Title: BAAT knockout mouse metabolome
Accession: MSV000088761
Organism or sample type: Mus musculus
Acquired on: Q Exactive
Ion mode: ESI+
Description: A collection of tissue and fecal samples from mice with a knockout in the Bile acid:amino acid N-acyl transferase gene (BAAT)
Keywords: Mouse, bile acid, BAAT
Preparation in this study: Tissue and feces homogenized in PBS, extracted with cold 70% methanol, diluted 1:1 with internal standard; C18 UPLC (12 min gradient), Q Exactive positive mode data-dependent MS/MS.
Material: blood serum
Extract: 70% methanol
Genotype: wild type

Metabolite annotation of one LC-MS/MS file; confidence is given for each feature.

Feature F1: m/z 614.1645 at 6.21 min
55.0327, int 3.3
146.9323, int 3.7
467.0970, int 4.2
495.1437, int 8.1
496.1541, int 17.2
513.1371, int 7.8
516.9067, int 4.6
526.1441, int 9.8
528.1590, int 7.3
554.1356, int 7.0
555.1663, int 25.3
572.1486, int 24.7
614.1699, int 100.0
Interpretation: No annotation.

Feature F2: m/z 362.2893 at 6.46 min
55.0545, int 10.6 <C4H7+>
69.0699, int 13.8 <C5H9+>
83.0853, int 10.4 <C6H11+>
93.0184, int 5.2 <C2H5O4+>
97.1008, int 28.1 <C7H13+>
107.0858, int 5.5 <C8H11+>
125.0961, int 35.0 <C8H13O+>
129.1277, int 9.7 <C8H17O+>
139.1116, int 26.2 <C9H15O+>
157.1219, int 33.2 <C9H17O2+>
174.0797, int 6.9
182.2174, int 7.0
189.1120, int 100.0 <C9H17O4+>
Interpretation: Ion formula C19H40NO5+; adduct and structure open.

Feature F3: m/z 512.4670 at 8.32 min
55.0719, int 2.0
57.0701, int 3.8
60.0809, int 10.8 <C3H10N+>
71.0853, int 3.0
72.0807, int 9.4 <C4H10N+>
73.0843, int 2.8
85.0283, int 100.0 <C4H5O2+>
144.1021, int 2.6
242.0423, int 2.5
259.8884, int 3.0
411.0398, int 2.8
453.3924, int 4.7 <C28H53O4+ loss of C3H9N>
512.4680, int 53.5 <C31H62NO4+ (precursor)>
Interpretation: [M+H]+ of CAR 24:0, C31H61NO4 (rule-based lipid annotation).

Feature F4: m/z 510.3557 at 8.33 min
57.0700, int 5.7 <C4H9+>
60.0809, int 10.1 <C3H10N+>
72.0807, int 100.0 <C4H10N+>
86.0963, int 31.1 <C5H12N+>
90.0914, int 7.1 <C4H12NO+>
104.1068, int 78.0 <C5H14NO+>
124.9998, int 14.8 <C2H6O4P+>
184.0735, int 18.2 <C5H15NO4P+>
308.9035, int 3.8
341.3032, int 22.0
362.1315, int 3.8
391.7787, int 3.9
493.3656, int 3.6
Interpretation: Likely formula C25H52NO7P ([M+H]+, ion C25H53NO7P+). Class: Glycerophospholipids.
Structure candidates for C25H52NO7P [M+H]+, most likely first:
  CCCCCCCCCCCCCCCCCC(=O)OCC(O)COP(=O)(O)OCCN(C)C (0.46)
  CCCCCCCCCCCCCCCCCC(=O)OC(CO)COP(=O)(O)OCCN(C)C (0.03)
  none of these (0.51)

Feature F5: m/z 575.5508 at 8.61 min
57.0701, int 12.7 <C4H9+>
58.0653, int 14.1 <C3H8N+>
67.0543, int 11.8 <C5H7+>
73.1055, int 4.6
79.0541, int 11.5 <C6H7+>
81.0698, int 57.4 <C6H9+>
84.0806, int 22.2 <C5H10N+>
95.0853, int 12.7 <C7H11+>
123.1167, int 76.3 <C9H15+>
502.4594, int 16.5
507.8413, int 5.4
527.0943, int 5.8
536.2238, int 5.8
575.5503, int 100.0 <C37H71N2O2+ (precursor)>
Interpretation: Ion formula probably C37H71N2O2+.
Structure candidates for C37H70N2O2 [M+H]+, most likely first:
  CCCCCCCCCCCCCCCCCCCCCCCCC1CC(=O)N(C2CC(C)(C)NC(C)(C)C2)C1=O (in silico) (0.12)
  none of these (0.88)

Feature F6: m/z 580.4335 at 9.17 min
60.0809, int 7.0 <C3H10N+>
86.0963, int 26.8 <C5H12N+>
124.9998, int 18.8 <C2H6O4P+>
140.1704, int 2.3
184.0731, int 100.0 <C5H15NO4P+>
198.0788, int 2.3
198.9866, int 2.9
213.1011, int 4.3
225.1028, int 14.7
226.0732, int 6.7
229.0973, int 3.0
240.0881, int 3.3
241.0969, int 26.9
253.0961, int 13.4
283.1071, int 15.6
295.1075, int 8.3
297.1242, int 3.6
454.1060, int 3.3
463.2118, int 6.6
572.7994, int 3.1
Interpretation: Likely formula C30H62NO7P ([M+H]+, ion C30H63NO7P+). Class: Glycerophospholipids.
